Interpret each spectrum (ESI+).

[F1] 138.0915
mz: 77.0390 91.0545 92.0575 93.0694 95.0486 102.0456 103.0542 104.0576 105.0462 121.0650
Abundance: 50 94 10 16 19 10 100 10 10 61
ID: Level 3: C8H11NO | [M+H]+ | Tyramine or isomer | NCCc1ccc(O)cc1. Observed at 34 s.
Peak formulas, by exact mass: 121.0650 C8H9O+ (NH3 lost); 103.0542 C8H7+ (H2O + NH3 lost); 95.0486 C6H7O+ (C2H5N lost); 93.0694 C7H9+ (CH3NO lost); 91.0545 C7H7+ (CH5NO lost); 77.0390 C6H5+ (C2H7NO lost)

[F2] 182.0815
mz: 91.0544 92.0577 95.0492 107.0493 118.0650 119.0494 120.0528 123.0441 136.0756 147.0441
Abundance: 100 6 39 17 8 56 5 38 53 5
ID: [M+H]+, C9H11NO3, NC(Cc1ccc(O)cc1)C(=O)O, Tyrosine [level 2]. Observed at 35 s.
Peak formulas, by exact mass: 147.0441 C9H7O2+ (H2O + NH3 lost); 136.0756 C8H10NO+ tyrosine immonium; 123.0441 C7H7O2+ (C2H5NO lost); 119.0494 C8H7O+ (CH5NO2 lost); 118.0650 C8H8N+ (CH2O2 + H2O lost); 107.0493 C7H7O+ hydroxybenzyl; 95.0492 C6H7O+ (piece *c1ccc(O)cc1); 91.0544 C7H7+ benzyl/tropylium

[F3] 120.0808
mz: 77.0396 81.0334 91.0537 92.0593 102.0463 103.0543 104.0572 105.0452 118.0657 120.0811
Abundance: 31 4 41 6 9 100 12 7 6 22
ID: Ion formula C8H10N+; adduct and structure open. Estimated probability 1.00. Observed at 77 s.
Peak formulas, by exact mass: 120.0811 C8H10N+ precursor; 103.0543 C8H7+ (NH3 lost); 91.0537 C7H7+ (CH3N lost); 77.0396 C6H5+ (C2H5N lost)

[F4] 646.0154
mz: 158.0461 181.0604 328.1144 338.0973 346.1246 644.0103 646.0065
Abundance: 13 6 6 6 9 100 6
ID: Unassigned. Observed at 135 s.

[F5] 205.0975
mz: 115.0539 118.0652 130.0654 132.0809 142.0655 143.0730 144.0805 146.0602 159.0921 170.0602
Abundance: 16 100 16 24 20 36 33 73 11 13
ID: Tryptophan, C11H12N2O2, [M+H]+, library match (level 2). SMILES O=C(O)C(N)Cc1c[nH]c2ccccc12. Observed at 169 s.
Peak formulas, by exact mass: 170.0602 C11H8NO+ (H2O + NH3 lost); 159.0921 C10H11N2+ tryptophan immonium; 146.0602 C9H8NO+ (C2H5NO lost); 144.0805 C10H10N+ (CH3NO2 lost); 143.0730 C10H9N+•; 142.0655 C10H8N+ (CH5NO2 lost); 132.0809 C9H10N+ (piece *Cc1c[nH]c2ccccc12); 130.0654 C9H8N+ indolylmethyl (quinolinium); 118.0652 C8H8N+ (piece *c1c[nH]c2ccccc12); 115.0539 C9H7+ (C2H6N2O2 lost)

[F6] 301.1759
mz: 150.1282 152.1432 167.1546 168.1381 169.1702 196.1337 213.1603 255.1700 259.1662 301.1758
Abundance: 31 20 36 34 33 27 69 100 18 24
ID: C14H25N2O5+; most likely C14H24N2O5 as [M+H]+. No structure assigned. Class: Carboxylic acids and derivatives. Estimated probability 0.94. Observed at 175 s.
Peak formulas, by exact mass: 301.1758 C14H25N2O5+ precursor; 259.1662 C12H23N2O4+ (C2H2O lost); 255.1700 C13H23N2O3+ (CH2O2 lost); 213.1603 C11H21N2O2+ (C3H4O3 lost); 196.1337 C11H18NO2+; 169.1702 C10H21N2+; 168.1381 C10H18NO+; 167.1546 C10H19N2+; 152.1432 C10H18N+; 150.1282 C10H16N+

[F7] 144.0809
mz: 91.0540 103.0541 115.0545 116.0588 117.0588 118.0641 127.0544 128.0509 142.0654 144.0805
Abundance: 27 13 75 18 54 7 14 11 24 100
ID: Ion formula C10H10N+; adduct and structure open. Estimated probability 1.00. Observed at 176 s.
Peak formulas, by exact mass: 144.0805 C10H10N+ precursor; 127.0544 C10H7+ (NH3 lost); 115.0545 C9H7+ (CH3N lost); 103.0541 C8H7+ (C2H3N lost); 91.0540 C7H7+ (C3H3N lost)

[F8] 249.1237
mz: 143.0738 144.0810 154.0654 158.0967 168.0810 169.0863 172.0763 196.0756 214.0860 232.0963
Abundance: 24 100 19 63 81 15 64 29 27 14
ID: C13H17N2O3+; most likely C13H16N2O3 as [M+H]+. No structure assigned. Estimated probability 0.82. Observed at 182 s.
Peak formulas, by exact mass: 232.0963 C13H14NO3+ (NH3 lost); 214.0860 C13H12NO2+ (H2O + NH3 lost); 196.0756 C13H10NO+ (2 H2O + NH3 lost); 172.0763 C11H10NO+ (C2H7NO2 lost); 168.0810 C12H10N+ (CH7NO3 lost); 158.0967 C11H12N+ (C2H5NO3 lost); 154.0654 C11H8N+ (C2H9NO3 lost); 144.0810 C10H10N+; 143.0738 C10H9N+•
Structure candidates for C13H16N2O3 [M+H]+, most likely first: 2-amino-3-[2-(2-hydroxyethyl)-1H-indol-3-yl]propanoic acid, NC(Cc1c(CCO)[nH]c2ccccc12)C(=O)O: 0.26; NC(CC12COCC1Nc1ccccc12)C(=O)O: 0.06; NC(CC12CCOC1Nc1ccccc12)C(=O)O: 0.04; NC(CC12OCCC1Nc1ccccc12)C(=O)O: 0.04; none of these: 0.60

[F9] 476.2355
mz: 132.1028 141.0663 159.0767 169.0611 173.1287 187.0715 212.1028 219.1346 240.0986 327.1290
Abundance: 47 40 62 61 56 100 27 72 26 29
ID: C19H34N5O9+; most likely C19H33N5O9 as [M+H]+. No structure assigned. Class: Carboxylic acids and derivatives. Estimated probability 0.99. Observed at 189 s.
Peak formulas, by exact mass: 327.1290 C13H19N4O6+; 240.0986 C10H14N3O4+; 219.1346 C9H19N2O4+; 212.1028 C9H14N3O3+; 187.0715 C7H11N2O4+; 173.1287 C8H17N2O2+; 169.0611 C7H9N2O3+; 159.0767 C6H11N2O3+; 141.0663 C6H9N2O2+; 132.1028 C6H14NO2+

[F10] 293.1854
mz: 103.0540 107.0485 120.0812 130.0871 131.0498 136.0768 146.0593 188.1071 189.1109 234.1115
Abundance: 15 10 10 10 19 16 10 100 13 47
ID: C16H25N2O3+; most likely C16H25N2O3 as [M]+. No structure assigned. Estimated probability 0.90. Observed at 192 s.
Peak formulas, by exact mass: 188.1071 C12H14NO+; 146.0593 C9H8NO+; 136.0768 C8H10NO+; 131.0498 C9H7O+; 130.0871 C6H12NO2+; 120.0812 C8H10N+; 107.0485 C7H7O+; 103.0540 C8H7+
Structure candidates, most likely first: C[N+](C)(C)CCCC(=O)NC(Cc1ccccc1)C(=O)O as [M]+ (in silico): 0.22; CC(C)NCCCC(=O)NC(Cc1ccccc1)C(=O)O as [M+H]+: 0.04; none of these: 0.74

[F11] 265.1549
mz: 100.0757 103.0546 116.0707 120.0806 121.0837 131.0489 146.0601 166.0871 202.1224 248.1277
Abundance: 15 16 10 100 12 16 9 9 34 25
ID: Ion formula C14H21N2O3+; adduct and structure open. Estimated probability 1.00. Observed at 194 s.
Peak formulas, by exact mass: 248.1277 C14H18NO3+ (NH3 lost); 202.1224 C13H16NO+ (CH5NO2 lost); 166.0871 C9H12NO2+ (C5H9NO lost); 146.0601 C9H8NO+; 131.0489 C9H7O+; 120.0806 C8H10N+; 116.0707 C5H10NO2+; 103.0546 C8H7+; 100.0757 C5H10NO+

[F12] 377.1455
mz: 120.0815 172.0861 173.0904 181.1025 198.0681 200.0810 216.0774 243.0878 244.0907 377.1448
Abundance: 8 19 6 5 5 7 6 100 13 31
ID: [M+H]+ of C17H20N4O6: Riboflavin, Cc1cc2nc3c(=O)[nH]c(=O)nc-3n(CC(O)C(O)C(O)CO)c2cc1C. Class: Pteridines and derivatives. Estimated probability 0.91. Observed at 205 s.
Peak formulas, by exact mass: 377.1448 C17H21N4O6+ precursor; 243.0878 C12H11N4O2+ (piece *n1c2nc(=O)[nH]c(=O)c-2nc2cc(C)c(C)cc21); 216.0774 C11H10N3O2+; 120.0815 C8H10N+
Structure candidates for C17H20N4O6 [M+H]+, most likely first: Riboflavin, Cc1cc2nc3c(=O)[nH]c(=O)nc-3n(CC(O)C(O)C(O)CO)c2cc1C: 0.91; none of these: 0.09

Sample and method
Source: Acinonyx jubatus
Instrument: maXis
Material: feces
Health: healthy
Time: DAY 20
Method: C18 positive ESI maXis
Study: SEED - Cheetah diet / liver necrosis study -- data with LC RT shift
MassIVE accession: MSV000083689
